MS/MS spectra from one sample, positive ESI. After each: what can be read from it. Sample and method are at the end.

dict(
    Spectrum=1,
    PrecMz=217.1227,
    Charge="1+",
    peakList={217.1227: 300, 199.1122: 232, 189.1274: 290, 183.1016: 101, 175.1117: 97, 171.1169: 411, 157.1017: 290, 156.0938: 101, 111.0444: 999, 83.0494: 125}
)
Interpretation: Ion formula C14H17O2+; adduct and structure open. RT 4.6 min.
Peaks: 83.0494 C5H7O+ (C9H10O lost); 111.0444 C6H7O2+ (C8H10 lost); 156.0938 C12H12+•; 157.1017 C12H13+ (C2H4O2 lost); 171.1169 C13H15+ (CH2O2 lost); 175.1117 C12H15O+ (C2H2O lost); 189.1274 C13H17O+ (CO lost); 199.1122 C14H15O+ (H2O lost); 217.1227 precursor

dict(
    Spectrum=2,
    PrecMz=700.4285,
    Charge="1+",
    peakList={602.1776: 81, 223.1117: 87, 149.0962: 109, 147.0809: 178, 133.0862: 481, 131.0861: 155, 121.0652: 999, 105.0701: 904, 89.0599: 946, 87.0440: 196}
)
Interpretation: Likely formula C36H58O12 ([M+NH4]+, ion C36H62NO12+). RT 5.1 min.
Peaks: 87.0440 C4H7O2+; 89.0599 C4H9O2+; 105.0701 C8H9+; 121.0652 C8H9O+; 131.0861 C10H11+; 133.0862 C6H13O3+; 147.0809 C10H11O+; 149.0962 C10H13O+; 223.1117 C16H15O+

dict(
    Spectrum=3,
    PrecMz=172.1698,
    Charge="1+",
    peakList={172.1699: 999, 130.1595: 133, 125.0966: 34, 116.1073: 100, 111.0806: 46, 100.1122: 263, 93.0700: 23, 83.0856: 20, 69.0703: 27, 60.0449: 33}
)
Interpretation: Likely formula C10H21NO ([M+H]+, ion C10H22NO+). RT 4.4 min.
Peaks: 60.0449 C2H6NO+ (C8H16 lost); 69.0703 C5H9+ (C5H13NO lost); 83.0856 C6H11+ (C4H11NO lost); 93.0700 C7H9+ (C3H13NO lost); 100.1122 C6H14N+ (C4H8O lost); 116.1073 C6H14NO+ (C4H8 lost); 130.1595 C8H20N+ (C2H2O lost); 172.1699 precursor
Candidates for C10H21NO [M+H]+, with the chance of each: N,N-Dibutylacetamide, CCCCN(CCCC)C(C)=O, p=0.37; N-octylacetamide, CCCCCCCCNC(C)=O, p=0.09; not listed, p=0.54

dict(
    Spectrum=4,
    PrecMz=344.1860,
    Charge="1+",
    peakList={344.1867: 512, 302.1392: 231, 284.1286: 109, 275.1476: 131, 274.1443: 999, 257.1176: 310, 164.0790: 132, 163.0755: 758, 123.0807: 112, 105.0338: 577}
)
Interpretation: Ion formula C20H26NO4+; adduct and structure open. RT 4.7 min.
Peaks: 105.0338 C7H5O+; 163.0755 C10H11O2+ (C10H15NO2 lost); 257.1176 C16H17O3+ (C4H9NO lost); 274.1443 C16H20NO3+ (C4H6O lost); 284.1286 C17H18NO3+ (C3H8O lost); 302.1392 C17H20NO4+ (C3H6 lost); 344.1867 precursor

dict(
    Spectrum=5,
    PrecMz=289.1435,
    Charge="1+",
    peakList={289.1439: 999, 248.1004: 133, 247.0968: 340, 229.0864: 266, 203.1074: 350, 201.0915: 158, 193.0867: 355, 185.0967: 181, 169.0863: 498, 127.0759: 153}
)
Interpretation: Ion formula C17H21O4+; adduct and structure open. Possibly formed in the source. RT 5.0 min.
Peaks: 127.0759 C7H11O2+ (C10H10O2 lost); 169.0863 C9H13O3+ (C8H8O lost); 185.0967 C13H13O+ (C4H8O3 lost); 193.0867 C11H13O3+ (C6H8O lost); 201.0915 C13H13O2+ (C4H8O2 lost); 203.1074 C13H15O2+ (C4H6O2 lost); 229.0864 C14H13O3+ (C3H8O lost); 247.0968 C14H15O4+ (C3H6 lost); 289.1439 precursor

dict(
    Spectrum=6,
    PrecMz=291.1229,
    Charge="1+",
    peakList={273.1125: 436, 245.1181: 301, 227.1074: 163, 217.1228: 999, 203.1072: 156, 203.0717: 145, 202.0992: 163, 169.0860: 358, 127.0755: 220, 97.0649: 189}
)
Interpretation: Ion formula C16H19O5+; adduct and structure open. RT 4.9 min.
Peaks: 97.0649 C6H9O+ (C10H10O4 lost); 127.0755 C7H11O2+ (C9H8O3 lost); 169.0860 C9H13O3+ (C7H6O2 lost); 202.0992 C13H14O2+•; 203.0717 C12H11O3+ (C4H8O2 lost); 203.1072 C13H15O2+ (C3H4O3 lost); 217.1228 C14H17O2+ (C2H2O3 lost); 227.1074 C15H15O2+ (CH2O2 + H2O lost); 245.1181 C15H17O3+ (CH2O2 lost); 273.1125 C16H17O4+ (H2O lost)

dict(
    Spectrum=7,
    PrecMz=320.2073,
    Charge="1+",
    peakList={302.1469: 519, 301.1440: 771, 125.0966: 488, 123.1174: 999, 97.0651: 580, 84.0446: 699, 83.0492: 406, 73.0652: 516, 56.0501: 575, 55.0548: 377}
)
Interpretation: Ion formula C15H30NO6+; adduct and structure open. RT 5.1 min.
Peaks: 55.0548 C4H7+; 73.0652 C4H9O+; 83.0492 C5H7O+; 97.0651 C6H9O+; 123.1174 C9H15+ (C6H15NO6 lost); 125.0966 C8H13O+ (C7H17NO5 lost)

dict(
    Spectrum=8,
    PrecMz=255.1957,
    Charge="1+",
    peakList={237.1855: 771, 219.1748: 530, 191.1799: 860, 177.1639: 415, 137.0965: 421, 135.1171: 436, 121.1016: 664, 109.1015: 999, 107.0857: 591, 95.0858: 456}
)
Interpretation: Ion formula C15H27O3+; adduct and structure open. RT 4.8 min.
Peaks: 95.0858 C7H11+ (C8H16O3 lost); 107.0857 C8H11+ (C7H16O3 lost); 109.1015 C8H13+ (C7H14O3 lost); 121.1016 C9H13+ (C6H14O3 lost); 135.1171 C10H15+ (C5H12O3 lost); 137.0965 C9H13O+ (C6H14O2 lost); 177.1639 C13H21+ (C2H6O3 lost); 191.1799 C14H23+ (CH2O2 + H2O lost); 219.1748 C15H23O+ (2 H2O lost); 237.1855 C15H25O2+ (H2O lost)

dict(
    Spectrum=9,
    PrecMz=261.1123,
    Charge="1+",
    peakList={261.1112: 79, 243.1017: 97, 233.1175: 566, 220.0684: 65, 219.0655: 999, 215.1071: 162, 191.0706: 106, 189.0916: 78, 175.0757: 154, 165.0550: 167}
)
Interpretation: Ion formula C15H17O4+; adduct and structure open. RT 4.4 min.
Peaks: 165.0550 C9H9O3+ (C6H8O lost); 175.0757 C11H11O2+ (C4H6O2 lost); 189.0916 C12H13O2+ (C3H4O2 lost); 191.0706 C11H11O3+ (C4H6O lost); 215.1071 C14H15O2+ (CH2O2 lost); 219.0655 C12H11O4+ (C3H6 lost); 233.1175 C14H17O3+ (CO lost); 243.1017 C15H15O3+ (H2O lost); 261.1112 precursor

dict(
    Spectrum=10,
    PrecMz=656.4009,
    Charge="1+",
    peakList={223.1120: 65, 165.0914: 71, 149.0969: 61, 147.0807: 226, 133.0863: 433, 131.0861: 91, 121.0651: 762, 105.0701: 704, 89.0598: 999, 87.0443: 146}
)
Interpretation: Likely formula C34H54O11 ([M+NH4]+, ion C34H58NO11+). RT 5.1 min.
Peaks: 87.0443 C4H7O2+; 89.0598 C4H9O2+; 105.0701 C8H9+; 121.0651 C8H9O+; 131.0861 C10H11+; 133.0863 C6H13O3+; 147.0807 C10H11O+; 149.0969 C10H13O+; 165.0914 C10H13O2+; 223.1120 C16H15O+
Candidates for C34H54O11 [M+NH4]+, with the chance of each: CC(c1ccccc1)c1ccc(OCCOCCOCCOCCOCCOCCOCCOCCOCCOCCO)cc1 (in silico), p=0.08; CC(c1ccccc1)c1ccccc1OCCOCCOCCOCCOCCOCCOCCOCCOCCOCCO (in silico), p=0.03; not listed, p=0.89

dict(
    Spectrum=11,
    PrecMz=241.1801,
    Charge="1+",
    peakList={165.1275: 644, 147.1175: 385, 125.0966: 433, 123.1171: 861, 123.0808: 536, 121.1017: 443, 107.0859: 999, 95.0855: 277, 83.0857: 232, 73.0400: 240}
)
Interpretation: Ion formula C14H25O3+; adduct and structure open. RT 4.4 min.
Peaks: 83.0857 C6H11+ (C8H14O3 lost); 95.0855 C7H11+ (C7H14O3 lost); 107.0859 C8H11+ (C6H14O3 lost); 121.1017 C9H13+ (C5H12O3 lost); 123.1171 C9H15+ (C5H10O3 lost); 125.0966 C8H13O+ (C6H12O2 lost); 147.1175 C11H15+ (C3H10O3 lost); 165.1275 C11H17O+ (C3H8O2 lost)

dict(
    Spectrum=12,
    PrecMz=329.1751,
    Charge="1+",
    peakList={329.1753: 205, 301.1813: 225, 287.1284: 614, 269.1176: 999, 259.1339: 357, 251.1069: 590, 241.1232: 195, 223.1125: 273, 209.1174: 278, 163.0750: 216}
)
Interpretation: Ion formula C20H25O4+; adduct and structure open. RT 5.0 min.
Peaks: 163.0750 C10H11O2+ (C10H14O2 lost); 209.1174 C12H17O3+ (C8H8O lost); 223.1125 C16H15O+ (C4H10O3 lost); 241.1232 C16H17O2+ (C4H8O2 lost); 251.1069 C17H15O2+ (C3H10O2 lost); 259.1339 C16H19O3+ (C4H6O lost); 269.1176 C17H17O3+ (C3H8O lost); 287.1284 C17H19O4+ (C3H6 lost); 301.1813 C19H25O3+ (CO lost); 329.1753 precursor

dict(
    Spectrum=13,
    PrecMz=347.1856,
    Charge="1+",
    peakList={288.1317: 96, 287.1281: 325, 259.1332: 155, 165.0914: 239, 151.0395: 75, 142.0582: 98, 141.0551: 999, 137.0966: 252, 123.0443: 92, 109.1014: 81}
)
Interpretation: Ion formula C20H27O5+; adduct and structure open. RT 4.5 min.
Peaks: 109.1014 C8H13+; 123.0443 C7H7O2+; 137.0966 C9H13O+; 141.0551 C7H9O3+; 151.0395 C8H7O3+ (C12H20O2 lost); 165.0914 C10H13O2+ (C10H14O3 lost); 259.1332 C16H19O3+ (C4H8O2 lost); 287.1281 C17H19O4+ (C3H8O lost)

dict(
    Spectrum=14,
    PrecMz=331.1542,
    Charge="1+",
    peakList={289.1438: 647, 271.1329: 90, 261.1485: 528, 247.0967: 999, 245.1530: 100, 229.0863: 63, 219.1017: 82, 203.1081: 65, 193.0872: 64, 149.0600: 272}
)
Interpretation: Ion formula C19H23O5+; adduct and structure open. RT 4.4 min.
Peaks: 149.0600 C9H9O2+ (C10H14O3 lost); 193.0872 C11H13O3+ (C8H10O2 lost); 203.1081 C13H15O2+ (C6H8O3 lost); 219.1017 C13H15O3+ (C6H8O2 lost); 229.0863 C14H13O3+ (C5H10O2 lost); 245.1530 C16H21O2+ (C3H2O3 lost); 247.0967 C14H15O4+ (C5H8O lost); 261.1485 C16H21O3+ (C3H2O2 lost); 271.1329 C17H19O3+ (C2H4O2 lost); 289.1438 C17H21O4+ (C2H2O lost)

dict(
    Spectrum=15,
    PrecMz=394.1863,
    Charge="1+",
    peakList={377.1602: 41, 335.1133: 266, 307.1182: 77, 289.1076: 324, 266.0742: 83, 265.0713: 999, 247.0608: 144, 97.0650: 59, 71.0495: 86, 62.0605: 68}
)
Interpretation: Best ion formula, uncertain: C20H28NO7+. RT 4.7 min.
Peaks: 71.0495 C4H7O+; 97.0650 C6H9O+; 247.0608 C13H11O5+ (C7H17NO2 lost); 265.0713 C13H13O6+ (C7H15NO lost); 289.1076 C16H17O5+ (C4H11NO2 lost); 307.1182 C16H19O6+ (C4H9NO lost); 335.1133 C17H19O7+ (C3H9N lost); 377.1602 C20H25O7+ (NH3 lost)

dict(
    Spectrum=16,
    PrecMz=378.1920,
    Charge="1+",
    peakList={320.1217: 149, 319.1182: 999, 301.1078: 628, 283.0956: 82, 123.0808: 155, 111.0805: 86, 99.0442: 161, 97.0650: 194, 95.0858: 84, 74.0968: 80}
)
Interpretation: Likely formula C20H24O6 ([M+NH4]+, ion C20H28NO6+). RT 4.6 min.
Peaks: 95.0858 C7H11+; 97.0650 C6H9O+; 99.0442 C5H7O2+; 111.0805 C7H11O+; 301.1078 C17H17O5+ (C3H11NO lost); 319.1182 C17H19O6+ (C3H9N lost)

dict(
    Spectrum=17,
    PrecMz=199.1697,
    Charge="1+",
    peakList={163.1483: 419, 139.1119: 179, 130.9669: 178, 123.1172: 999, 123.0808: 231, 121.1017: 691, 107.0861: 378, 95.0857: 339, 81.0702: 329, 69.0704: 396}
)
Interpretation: Likely formula C12H22O2 ([M+H]+, ion C12H23O2+). RT 4.4 min.
Peaks: 69.0704 C5H9+ (C7H14O2 lost); 81.0702 C6H9+ (C6H14O2 lost); 95.0857 C7H11+ (C5H12O2 lost); 107.0861 C8H11+ (C4H12O2 lost); 121.1017 C9H13+ (C3H10O2 lost); 123.1172 C9H15+ (C3H8O2 lost); 139.1119 C9H15O+ (C3H8O lost); 163.1483 C12H19+ (2 H2O lost)

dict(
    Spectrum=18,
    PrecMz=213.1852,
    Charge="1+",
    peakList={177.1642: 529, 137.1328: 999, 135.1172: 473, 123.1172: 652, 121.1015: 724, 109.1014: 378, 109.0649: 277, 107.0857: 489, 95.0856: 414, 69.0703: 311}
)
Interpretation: Likely formula C13H24O2 ([M+H]+, ion C13H25O2+). RT 4.7 min.
Peaks: 69.0703 C5H9+ (C8H16O2 lost); 95.0856 C7H11+ (C6H14O2 lost); 107.0857 C8H11+ (C5H14O2 lost); 109.0649 C7H9O+ (C6H16O lost); 109.1014 C8H13+ (C5H12O2 lost); 123.1172 C9H15+ (C4H10O2 lost); 135.1172 C10H15+ (C3H10O2 lost); 137.1328 C10H17+ (C3H8O2 lost); 177.1642 C13H21+ (2 H2O lost)

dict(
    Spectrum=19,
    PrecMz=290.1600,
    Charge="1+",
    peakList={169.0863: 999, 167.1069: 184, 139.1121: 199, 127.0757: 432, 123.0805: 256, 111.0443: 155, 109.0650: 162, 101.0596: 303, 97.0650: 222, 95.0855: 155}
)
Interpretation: Likely formula C13H20O6 ([M+NH4]+, ion C13H24NO6+). RT 4.4 min.
Peaks: 95.0855 C7H11+ (C6H13NO6 lost); 97.0650 C6H9O+ (C7H15NO5 lost); 101.0596 C5H9O2+ (C8H15NO4 lost); 109.0650 C7H9O+ (C6H15NO5 lost); 111.0443 C6H7O2+ (C7H17NO4 lost); 127.0757 C7H11O2+ (C6H13NO4 lost); 139.1121 C9H15O+ (C4H9NO5 lost); 167.1069 C10H15O2+ (C3H9NO4 lost); 169.0863 C9H13O3+ (C4H11NO3 lost)

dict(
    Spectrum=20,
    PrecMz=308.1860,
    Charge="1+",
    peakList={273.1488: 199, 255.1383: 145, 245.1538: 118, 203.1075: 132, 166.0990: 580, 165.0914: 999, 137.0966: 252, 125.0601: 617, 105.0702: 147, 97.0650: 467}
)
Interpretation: Ion formula C17H26NO4+; adduct and structure open. RT 5.0 min.
Peaks: 97.0650 C6H9O+; 105.0702 C8H9+; 125.0601 C7H9O2+ (C10H17NO2 lost); 137.0966 C9H13O+ (C8H13NO3 lost); 165.0914 C10H13O2+ (C7H13NO2 lost); 166.0990 C10H14O2+•; 203.1075 C13H15O2+ (C4H11NO2 lost); 245.1538 C16H21O2+ (CH5NO2 lost); 255.1383 C17H19O2+ (2 H2O + NH3 lost); 273.1488 C17H21O3+ (H2O + NH3 lost)

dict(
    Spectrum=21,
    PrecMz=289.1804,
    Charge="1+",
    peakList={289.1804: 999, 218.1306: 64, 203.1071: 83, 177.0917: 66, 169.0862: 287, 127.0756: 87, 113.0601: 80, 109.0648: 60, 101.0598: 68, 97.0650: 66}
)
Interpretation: Ion formula C18H25O3+; adduct and structure open. RT 5.2 min.
Peaks: 97.0650 C6H9O+ (C12H16O2 lost); 101.0598 C5H9O2+ (C13H16O lost); 109.0648 C7H9O+ (C11H16O2 lost); 113.0601 C6H9O2+ (C12H16O lost); 127.0756 C7H11O2+ (C11H14O lost); 169.0862 C9H13O3+ (C9H12 lost); 177.0917 C11H13O2+ (C7H12O lost); 203.1071 C13H15O2+ (C5H10O lost); 218.1306 C14H18O2+•; 289.1804 precursor

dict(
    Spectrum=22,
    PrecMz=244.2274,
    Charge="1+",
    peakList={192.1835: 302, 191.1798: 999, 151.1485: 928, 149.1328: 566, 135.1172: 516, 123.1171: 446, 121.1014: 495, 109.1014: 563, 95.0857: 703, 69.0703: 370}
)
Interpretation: Ion formula C14H30NO2+; adduct and structure open. RT 5.1 min.
Peaks: 69.0703 C5H9+ (C9H21NO2 lost); 95.0857 C7H11+ (C7H19NO2 lost); 109.1014 C8H13+ (C6H17NO2 lost); 121.1014 C9H13+ (C5H17NO2 lost); 123.1171 C9H15+ (C5H15NO2 lost); 149.1328 C11H17+ (C3H13NO2 lost); 151.1485 C11H19+ (C3H11NO2 lost); 191.1798 C14H23+ (2 H2O + NH3 lost)

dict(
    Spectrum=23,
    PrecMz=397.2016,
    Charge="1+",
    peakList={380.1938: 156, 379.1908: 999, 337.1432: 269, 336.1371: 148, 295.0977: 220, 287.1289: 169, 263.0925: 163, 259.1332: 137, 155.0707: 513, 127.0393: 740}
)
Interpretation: Best ion formula, uncertain: C24H29O5+. RT 4.9 min.
Peaks: 127.0393 C6H7O3+; 155.0707 C8H11O3+; 259.1332 C16H19O3+ (C8H10O2 lost); 263.0925 C14H15O5+ (C10H14 lost); 287.1289 C17H19O4+ (C7H10O lost); 295.0977 C18H15O4+ (C6H14O lost); 336.1371 C21H20O4+•; 337.1432 C21H21O4+ (C3H8O lost); 379.1908 C24H27O4+ (H2O lost)

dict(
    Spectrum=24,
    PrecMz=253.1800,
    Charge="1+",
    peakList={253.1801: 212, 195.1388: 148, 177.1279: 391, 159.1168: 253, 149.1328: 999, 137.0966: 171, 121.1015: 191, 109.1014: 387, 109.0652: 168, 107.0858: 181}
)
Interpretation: Likely formula C15H24O3 ([M+H]+, ion C15H25O3+). RT 4.4 min.
Peaks: 107.0858 C8H11+ (C7H14O3 lost); 109.0652 C7H9O+ (C8H16O2 lost); 109.1014 C8H13+ (C7H12O3 lost); 121.1015 C9H13+ (C6H12O3 lost); 137.0966 C9H13O+ (C6H12O2 lost); 149.1328 C11H17+ (C4H8O3 lost); 159.1168 C12H15+ (C3H10O3 lost); 177.1279 C12H17O+ (C3H8O2 lost); 195.1388 C12H19O2+ (C3H6O lost); 253.1801 precursor

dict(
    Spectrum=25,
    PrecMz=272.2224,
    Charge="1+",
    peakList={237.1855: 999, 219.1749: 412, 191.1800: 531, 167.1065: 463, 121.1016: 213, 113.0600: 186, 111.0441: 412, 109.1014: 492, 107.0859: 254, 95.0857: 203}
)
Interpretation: Likely formula C15H26O3 ([M+NH4]+, ion C15H30NO3+). RT 4.8 min.
Peaks: 95.0857 C7H11+ (C8H19NO3 lost); 107.0859 C8H11+ (C7H19NO3 lost); 109.1014 C8H13+ (C7H17NO3 lost); 111.0441 C6H7O2+ (C9H23NO lost); 113.0600 C6H9O2+ (C9H21NO lost); 121.1016 C9H13+ (C6H17NO3 lost); 191.1800 C14H23+ (CH7NO3 lost); 219.1749 C15H23O+ (2 H2O + NH3 lost); 237.1855 C15H25O2+ (H2O + NH3 lost)

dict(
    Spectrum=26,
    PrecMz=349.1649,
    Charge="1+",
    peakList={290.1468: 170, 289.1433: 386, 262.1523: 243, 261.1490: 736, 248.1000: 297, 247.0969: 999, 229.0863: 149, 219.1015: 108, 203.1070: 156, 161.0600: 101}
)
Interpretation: Likely formula C19H24O6 ([M+H]+, ion C19H25O6+). RT 4.4 min.
Peaks: 161.0600 C10H9O2+ (C9H16O4 lost); 203.1070 C13H15O2+ (C6H10O4 lost); 219.1015 C13H15O3+ (C6H10O3 lost); 229.0863 C14H13O3+ (C5H12O3 lost); 247.0969 C14H15O4+ (C5H10O2 lost); 261.1490 C16H21O3+ (C3H4O3 lost); 289.1433 C17H21O4+ (C2H4O2 lost)

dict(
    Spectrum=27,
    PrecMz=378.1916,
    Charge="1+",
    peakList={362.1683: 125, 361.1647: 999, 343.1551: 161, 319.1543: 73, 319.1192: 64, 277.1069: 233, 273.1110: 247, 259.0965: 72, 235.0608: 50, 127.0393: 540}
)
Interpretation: Likely formula C20H24O6 ([M+NH4]+, ion C20H28NO6+). RT 4.9 min.
Peaks: 127.0393 C6H7O3+; 235.0608 C12H11O5+ (C8H17NO lost); 259.0965 C15H15O4+ (C5H13NO2 lost); 277.1069 C15H17O5+ (C5H11NO lost); 319.1192 C17H19O6+ (C3H9N lost); 319.1543 C18H23O5+ (C2H5NO lost); 343.1551 C20H23O5+ (H2O + NH3 lost); 361.1647 C20H25O6+ (NH3 lost)

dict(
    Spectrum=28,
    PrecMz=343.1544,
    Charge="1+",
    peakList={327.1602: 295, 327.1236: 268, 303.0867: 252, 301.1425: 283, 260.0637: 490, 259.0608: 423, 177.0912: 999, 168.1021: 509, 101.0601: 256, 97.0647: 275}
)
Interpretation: Ion formula C20H23O5+; adduct and structure open. RT 5.2 min.
Peaks: 97.0647 C6H9O+; 101.0601 C5H9O2+; 177.0912 C11H13O2+ (C9H10O3 lost); 259.0608 C14H11O5+ (C6H12 lost); 327.1236 C19H19O5+ (CH4 lost)

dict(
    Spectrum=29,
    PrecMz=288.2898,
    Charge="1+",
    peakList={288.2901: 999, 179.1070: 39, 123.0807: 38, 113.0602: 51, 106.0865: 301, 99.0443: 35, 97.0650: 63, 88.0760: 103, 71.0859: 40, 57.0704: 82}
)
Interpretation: Ion formula C17H38NO2+; adduct and structure open. RT 4.6 min.
Peaks: 57.0704 C4H9+; 71.0859 C5H11+; 97.0650 C6H9O+ (C11H29NO lost); 288.2901 precursor

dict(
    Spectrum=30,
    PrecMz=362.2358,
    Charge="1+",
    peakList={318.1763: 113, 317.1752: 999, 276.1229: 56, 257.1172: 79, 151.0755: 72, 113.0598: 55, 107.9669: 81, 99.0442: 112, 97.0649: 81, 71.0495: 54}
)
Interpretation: No annotation. RT 5.1 min.

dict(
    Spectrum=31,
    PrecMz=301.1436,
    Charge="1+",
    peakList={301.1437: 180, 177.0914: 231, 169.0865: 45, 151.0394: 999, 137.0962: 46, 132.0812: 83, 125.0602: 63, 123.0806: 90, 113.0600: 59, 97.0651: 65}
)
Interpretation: Likely formula C18H20O4 ([M+H]+, ion C18H21O4+). RT 4.7 min.
Peaks: 97.0651 C6H9O+; 113.0600 C6H9O2+ (C12H12O2 lost); 125.0602 C7H9O2+ (C11H12O2 lost); 137.0962 C9H13O+ (C9H8O3 lost); 151.0394 C8H7O3+ (C10H14O lost); 169.0865 C9H13O3+ (C9H8O lost); 177.0914 C11H13O2+ (C7H8O2 lost); 301.1437 precursor

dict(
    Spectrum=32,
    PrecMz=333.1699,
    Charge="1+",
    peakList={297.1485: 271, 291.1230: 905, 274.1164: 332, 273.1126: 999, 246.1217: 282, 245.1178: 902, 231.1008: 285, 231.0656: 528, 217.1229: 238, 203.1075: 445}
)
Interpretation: Ion formula C19H25O5+; adduct and structure open. RT 4.9 min.
Peaks: 203.1075 C13H15O2+ (C6H10O3 lost); 217.1229 C14H17O2+ (C5H8O3 lost); 231.0656 C13H11O4+ (C6H14O lost); 245.1178 C15H17O3+ (C4H8O2 lost); 273.1126 C16H17O4+ (C3H8O lost); 291.1230 C16H19O5+ (C3H6 lost); 297.1485 C19H21O3+ (2 H2O lost)

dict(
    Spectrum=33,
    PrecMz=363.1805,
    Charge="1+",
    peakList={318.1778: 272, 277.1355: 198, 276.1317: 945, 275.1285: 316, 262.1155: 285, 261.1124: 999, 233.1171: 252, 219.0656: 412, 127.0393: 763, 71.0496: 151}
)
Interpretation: Likely formula C20H26O6 ([M+H]+, ion C20H27O6+). RT 5.2 min.
Peaks: 71.0496 C4H7O+; 127.0393 C6H7O3+; 219.0656 C12H11O4+ (C8H16O2 lost); 233.1171 C14H17O3+ (C6H10O3 lost); 261.1124 C15H17O4+ (C5H10O2 lost); 275.1285 C16H19O4+ (C4H8O2 lost)

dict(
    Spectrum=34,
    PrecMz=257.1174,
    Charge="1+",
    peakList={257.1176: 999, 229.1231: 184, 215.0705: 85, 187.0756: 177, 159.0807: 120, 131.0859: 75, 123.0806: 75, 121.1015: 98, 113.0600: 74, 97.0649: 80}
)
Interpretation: Ion formula C16H17O3+; adduct and structure open. RT 4.7 min.
Peaks: 97.0649 C6H9O+ (C10H8O2 lost); 113.0600 C6H9O2+ (C10H8O lost); 121.1015 C9H13+ (C7H4O3 lost); 131.0859 C10H11+ (C6H6O3 lost); 159.0807 C11H11O+ (C5H6O2 lost); 187.0756 C12H11O2+ (C4H6O lost); 215.0705 C13H11O3+ (C3H6 lost); 229.1231 C15H17O2+ (CO lost); 257.1176 precursor

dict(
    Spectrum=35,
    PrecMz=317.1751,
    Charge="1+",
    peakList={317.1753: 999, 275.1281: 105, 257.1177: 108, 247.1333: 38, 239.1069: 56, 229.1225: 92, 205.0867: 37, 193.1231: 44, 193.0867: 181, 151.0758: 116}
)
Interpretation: Ion formula C19H25O4+; adduct and structure open. May be an in-source fragment of scan 30. RT 5.1 min.
Peaks: 151.0758 C9H11O2+ (C10H14O2 lost); 193.0867 C11H13O3+ (C8H12O lost); 193.1231 C12H17O2+ (C7H8O2 lost); 205.0867 C12H13O3+ (C7H12O lost); 229.1225 C15H17O2+ (C4H8O2 lost); 239.1069 C16H15O2+ (C3H10O2 lost); 247.1333 C15H19O3+ (C4H6O lost); 257.1177 C16H17O3+ (C3H8O lost); 275.1281 C16H19O4+ (C3H6 lost); 317.1753 precursor

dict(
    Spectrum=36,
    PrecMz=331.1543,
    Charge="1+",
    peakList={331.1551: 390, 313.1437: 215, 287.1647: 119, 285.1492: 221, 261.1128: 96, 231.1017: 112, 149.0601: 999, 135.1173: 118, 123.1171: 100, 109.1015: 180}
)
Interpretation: Ion formula C19H23O5+; adduct and structure open. RT 5.1 min.
Peaks: 109.1015 C8H13+; 123.1171 C9H15+; 135.1173 C10H15+ (C9H8O5 lost); 149.0601 C9H9O2+ (C10H14O3 lost); 231.1017 C14H15O3+ (C5H8O2 lost); 261.1128 C15H17O4+ (C4H6O lost); 285.1492 C18H21O3+ (CH2O2 lost); 287.1647 C18H23O3+ (CO2 lost); 313.1437 C19H21O4+ (H2O lost); 331.1551 precursor

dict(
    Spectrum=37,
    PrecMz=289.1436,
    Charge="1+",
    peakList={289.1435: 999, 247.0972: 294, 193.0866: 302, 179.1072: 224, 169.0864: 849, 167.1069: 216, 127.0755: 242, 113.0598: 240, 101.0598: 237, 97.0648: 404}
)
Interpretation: Ion formula C17H21O4+; adduct and structure open. RT 4.3 min.
Peaks: 97.0648 C6H9O+ (C11H12O3 lost); 101.0598 C5H9O2+ (C12H12O2 lost); 113.0598 C6H9O2+ (C11H12O2 lost); 127.0755 C7H11O2+ (C10H10O2 lost); 167.1069 C10H15O2+ (C7H6O2 lost); 169.0864 C9H13O3+ (C8H8O lost); 179.1072 C11H15O2+ (C6H6O2 lost); 193.0866 C11H13O3+ (C6H8O lost); 247.0972 C14H15O4+ (C3H6 lost); 289.1435 precursor

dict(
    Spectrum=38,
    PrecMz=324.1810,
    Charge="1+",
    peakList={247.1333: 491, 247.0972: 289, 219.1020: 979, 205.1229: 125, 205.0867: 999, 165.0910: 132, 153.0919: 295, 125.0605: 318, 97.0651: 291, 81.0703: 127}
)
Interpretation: Ion formula C17H26NO5+; adduct and structure open. RT 5.0 min.
Peaks: 81.0703 C6H9+; 97.0651 C6H9O+; 125.0605 C7H9O2+ (C10H17NO3 lost); 153.0919 C9H13O2+ (C8H13NO3 lost); 165.0910 C10H13O2+ (C7H13NO3 lost); 205.0867 C12H13O3+ (C5H13NO2 lost); 205.1229 C13H17O2+ (C4H9NO3 lost); 219.1020 C13H15O3+ (C4H11NO2 lost); 247.0972 C14H15O4+ (C3H11NO lost); 247.1333 C15H19O3+ (C2H7NO2 lost)

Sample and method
Species: Homo sapiens
MS platform: Q Exactive
Study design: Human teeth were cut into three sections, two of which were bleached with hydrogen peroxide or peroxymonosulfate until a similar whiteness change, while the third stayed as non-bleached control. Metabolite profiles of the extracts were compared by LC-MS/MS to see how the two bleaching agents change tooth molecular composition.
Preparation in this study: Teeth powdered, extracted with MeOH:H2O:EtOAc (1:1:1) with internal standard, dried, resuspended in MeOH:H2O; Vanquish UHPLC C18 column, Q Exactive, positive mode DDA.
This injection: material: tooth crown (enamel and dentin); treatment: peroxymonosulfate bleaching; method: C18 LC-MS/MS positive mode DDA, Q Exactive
Dataset: phase 3 300 human teeth samples
MassIVE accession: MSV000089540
